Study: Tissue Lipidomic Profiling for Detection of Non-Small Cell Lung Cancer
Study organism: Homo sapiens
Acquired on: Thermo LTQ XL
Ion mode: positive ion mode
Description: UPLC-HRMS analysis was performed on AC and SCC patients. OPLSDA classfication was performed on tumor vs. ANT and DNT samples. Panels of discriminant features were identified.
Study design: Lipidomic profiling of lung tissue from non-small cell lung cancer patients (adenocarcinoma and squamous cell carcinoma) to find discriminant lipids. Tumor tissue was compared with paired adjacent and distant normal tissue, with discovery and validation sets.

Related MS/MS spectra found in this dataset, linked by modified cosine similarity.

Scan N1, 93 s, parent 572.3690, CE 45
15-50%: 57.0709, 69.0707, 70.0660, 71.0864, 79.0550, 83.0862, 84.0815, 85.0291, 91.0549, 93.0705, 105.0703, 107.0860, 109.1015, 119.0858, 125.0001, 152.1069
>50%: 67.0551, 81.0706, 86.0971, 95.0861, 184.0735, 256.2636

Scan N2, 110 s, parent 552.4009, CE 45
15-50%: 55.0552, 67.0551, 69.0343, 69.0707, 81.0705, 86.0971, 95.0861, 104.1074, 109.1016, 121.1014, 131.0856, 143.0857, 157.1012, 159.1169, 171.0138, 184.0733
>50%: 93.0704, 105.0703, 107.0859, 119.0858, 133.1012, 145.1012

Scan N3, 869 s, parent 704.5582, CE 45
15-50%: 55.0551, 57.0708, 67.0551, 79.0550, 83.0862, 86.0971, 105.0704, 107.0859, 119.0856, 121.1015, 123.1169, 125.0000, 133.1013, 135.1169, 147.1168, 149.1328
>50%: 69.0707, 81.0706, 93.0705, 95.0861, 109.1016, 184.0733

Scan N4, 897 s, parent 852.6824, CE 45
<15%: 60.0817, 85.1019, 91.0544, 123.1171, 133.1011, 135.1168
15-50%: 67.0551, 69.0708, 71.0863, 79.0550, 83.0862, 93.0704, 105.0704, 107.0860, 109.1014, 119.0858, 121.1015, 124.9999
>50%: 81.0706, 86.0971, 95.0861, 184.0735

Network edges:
N3 to N4: +148.1241, +C11H16
N1 to N3: +132.1892, +C9H24
N2 to N3: +152.1573, +C11H20

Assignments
N3: Main product ions: 95.0861 C7H11+, 81.0706 C6H9+. Level 3: PC O-31:1 | C39H78NO7P | [M+H]+. Only the total of carbons and double bonds is known.
N4: Fragment formulas: 184.0735 C5H15NO4P+, 95.0861 C7H11+. Lipid: PC O-42:4 (C50H94NO7P, [M+H]+).
N1: lysophosphatidylcholine; LPC 22:4; C30H54NO7P; [M+H]+.
N2: lysophosphatidylcholine; LPC 20:0; C28H58NO7P; [M+H]+. Branching and the place of the chain on the backbone are not determined.
